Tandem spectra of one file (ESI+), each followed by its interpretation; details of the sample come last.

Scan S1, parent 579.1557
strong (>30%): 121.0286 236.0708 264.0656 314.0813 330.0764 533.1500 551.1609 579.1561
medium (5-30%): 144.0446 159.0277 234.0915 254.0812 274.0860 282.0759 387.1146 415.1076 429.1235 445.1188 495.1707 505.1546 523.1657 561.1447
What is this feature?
Ion C36H23N2O6+, likely [M+H]+ of C36H22N2O6; structure open. Retention 540 s.
Annotated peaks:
  121.0286 C7H5O2+
  144.0446 C9H6NO+
  234.0915 C16H12NO+
  236.0708 C15H10NO2+
  254.0812 C15H12NO3+
  264.0656 C16H10NO3+
  274.0860 C18H12NO2+
  282.0759 C16H12NO4+
  314.0813 C20H12NO3+
  330.0764 C20H12NO4+
  387.1146 C26H15N2O2+
  415.1076 C27H15N2O3+
  429.1235 C28H17N2O3+
  445.1188 C28H17N2O4+
  495.1707 C33H23N2O3+
  505.1546 C34H21N2O3+
  523.1657 C34H23N2O4+
  533.1500 C35H21N2O4+
  551.1609 C35H23N2O5+
  561.1447 C36H21N2O5+
  579.1561 precursor

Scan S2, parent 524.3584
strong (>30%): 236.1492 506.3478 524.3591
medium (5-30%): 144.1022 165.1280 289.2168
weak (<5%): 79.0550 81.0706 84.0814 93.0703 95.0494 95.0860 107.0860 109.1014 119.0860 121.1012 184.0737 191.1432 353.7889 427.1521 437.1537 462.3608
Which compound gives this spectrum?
Tentative composition C29H50NO7+. Retention 544 s.
Annotated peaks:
  81.0706 C6H9+
  144.1022 C7H14NO2+
  165.1280 C11H17O+
  236.1492 C10H22NO5+
  289.2168 C19H29O2+
  506.3478 C29H48NO6+
  524.3591 precursor

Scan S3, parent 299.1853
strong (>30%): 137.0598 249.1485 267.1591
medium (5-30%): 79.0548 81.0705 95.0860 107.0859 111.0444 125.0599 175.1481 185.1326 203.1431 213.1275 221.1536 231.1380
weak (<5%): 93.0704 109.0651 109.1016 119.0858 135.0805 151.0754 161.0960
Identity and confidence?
Ion C16H27O5+, likely [M+H]+ of C16H26O5; structure open. Retention 546 s.
Annotated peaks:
  79.0548 C6H7+
  81.0705 C6H9+
  95.0860 C7H11+
  107.0859 C8H11+
  111.0444 C6H7O2+
  119.0858 C9H11+
  125.0599 C7H9O2+
  137.0598 C8H9O2+
  161.0960 C11H13O+
  175.1481 C13H19+
  185.1326 C14H17+
  203.1431 C14H19O+
  213.1275 C15H17O+
  221.1536 C14H21O2+
  231.1380 C15H19O2+
  249.1485 C15H21O3+
  267.1591 C15H23O4+
Chance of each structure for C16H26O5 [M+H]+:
  9-(2-methoxy-3,4-dimethyl-5-oxofuran-2-yl)nonanoic acid, COC1(CCCCCCCCC(=O)O)OC(=O)C(C)=C1C (in silico), p=0.13
  none of these, p=0.87

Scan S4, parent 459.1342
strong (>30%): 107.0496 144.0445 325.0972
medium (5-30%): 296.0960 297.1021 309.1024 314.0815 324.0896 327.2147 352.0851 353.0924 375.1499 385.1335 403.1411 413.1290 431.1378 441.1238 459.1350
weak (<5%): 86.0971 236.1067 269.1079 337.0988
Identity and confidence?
Precursor ion composition C29H19N2O4+; no structure assigned. Retention 547 s.
Annotated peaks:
  107.0496 C7H7O+
  144.0445 C9H6NO+
  269.1079 C19H13N2+
  297.1021 C20H13N2O+
  309.1024 C21H13N2O+
  314.0815 C20H12NO3+
  324.0896 C21H12N2O2+•
  325.0972 C21H13N2O2+
  337.0988 C22H13N2O2+
  353.0924 C22H13N2O3+
  375.1499 C26H19N2O+
  385.1335 C27H17N2O+
  413.1290 C28H17N2O2+
  441.1238 C29H17N2O3+
  459.1350 precursor

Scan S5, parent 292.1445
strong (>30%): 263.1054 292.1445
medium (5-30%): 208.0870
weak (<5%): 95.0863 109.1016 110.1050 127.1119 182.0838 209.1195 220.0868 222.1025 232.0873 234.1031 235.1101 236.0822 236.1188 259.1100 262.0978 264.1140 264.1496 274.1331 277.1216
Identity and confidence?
Ion C18H18N3O+, likely [M+H]+ of C18H17N3O; structure open. Retention 548 s.
Annotated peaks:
  109.1016 C8H13+
  208.0870 C13H10N3+
  236.0822 C14H10N3O+
  236.1188 C15H14N3+
  262.0978 C16H12N3O+
  263.1054 C16H13N3O+•
  264.1140 C16H14N3O+
  292.1445 precursor

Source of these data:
Source given for the study: environmental samples
MS platform: Q Exactive
Preparation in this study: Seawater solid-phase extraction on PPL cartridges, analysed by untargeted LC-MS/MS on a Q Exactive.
Extract: PPL solid-phase extraction
Material: coastal sea water DOM
Project: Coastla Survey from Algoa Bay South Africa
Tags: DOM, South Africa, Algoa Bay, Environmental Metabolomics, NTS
